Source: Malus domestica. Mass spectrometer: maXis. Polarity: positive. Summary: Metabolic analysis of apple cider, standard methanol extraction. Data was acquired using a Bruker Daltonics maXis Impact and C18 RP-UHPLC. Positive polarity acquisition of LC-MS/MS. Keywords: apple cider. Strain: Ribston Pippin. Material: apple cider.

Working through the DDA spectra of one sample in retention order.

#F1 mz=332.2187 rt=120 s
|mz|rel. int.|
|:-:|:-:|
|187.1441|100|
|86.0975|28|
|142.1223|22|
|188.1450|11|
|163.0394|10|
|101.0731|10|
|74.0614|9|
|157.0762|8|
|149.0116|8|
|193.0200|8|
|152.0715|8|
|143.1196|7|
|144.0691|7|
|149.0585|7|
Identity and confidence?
C15H30N3O5+; most likely C15H29N3O5 as [M+H]+. No structure assigned.
Peak formulas, by exact mass: 187.1441 C9H19N2O2+ | 163.0394 C9H7O3+ | 157.0762 C10H9N2+ | 152.0715 C8H10NO2+ | 142.1223 C8H16NO+ | 86.0975 C5H12N+
Structure candidates for C15H29N3O5 [M+H]+, most likely first: Thr-Ile-Val, CCC(C)C(NC(=O)C(N)C(C)O)C(=O)NC(C(=O)O)C(C)C (15%) | Thr-Leu-Val, CC(C)CC(NC(=O)C(N)C(C)O)C(=O)NC(C(=O)O)C(C)C (3%) | none of these (82%)

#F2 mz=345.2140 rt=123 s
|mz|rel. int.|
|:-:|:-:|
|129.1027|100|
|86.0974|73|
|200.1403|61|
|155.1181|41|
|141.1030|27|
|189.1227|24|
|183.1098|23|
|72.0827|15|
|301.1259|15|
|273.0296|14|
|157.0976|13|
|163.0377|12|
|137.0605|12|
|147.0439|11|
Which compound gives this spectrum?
C15H29N4O5+; most likely C15H28N4O5 as [M+H]+. No structure assigned.
Peak formulas, by exact mass: 200.1403 C9H18N3O2+ | 183.1098 C4H15N4O4+ | 163.0377 C7H5N3O2+• | 157.0976 C7H13N2O2+ | 155.1181 C8H15N2O+ | 147.0439 C9H7O2+ | 141.1030 C7H13N2O+ | 137.0605 C8H9O2+ | 129.1027 C6H13N2O+ | 86.0974 C5H12N+

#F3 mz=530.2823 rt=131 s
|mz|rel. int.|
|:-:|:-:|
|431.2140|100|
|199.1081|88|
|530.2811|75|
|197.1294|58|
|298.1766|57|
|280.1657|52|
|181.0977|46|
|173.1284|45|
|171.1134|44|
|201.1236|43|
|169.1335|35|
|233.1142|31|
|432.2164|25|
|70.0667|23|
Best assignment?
C23H40N5O9+; most likely C23H39N5O9 as [M+H]+. No structure assigned.
Peak formulas, by exact mass: 530.2811 C23H40N5O9+ precursor | 431.2140 C18H31N4O8+ | 298.1766 C14H24N3O4+ | 280.1657 C14H22N3O3+ | 233.1142 C9H17N2O5+ | 201.1236 C9H17N2O3+ | 199.1081 C9H15N2O3+ | 197.1294 C10H17N2O2+ | 181.0977 C9H13N2O2+ | 173.1284 C8H17N2O2+ | 171.1134 C8H15N2O2+ | 169.1335 C9H17N2O+
Structure candidates for C23H39N5O9 [M+H]+, most likely first: CC(C)C(N)C(=O)N1CCCC1C(=O)NC(C(=O)NC(C(=O)NC(CC(=O)O)C(=O)O)C(C)C)C(C)O (in silico) (19%) | none of these (81%)
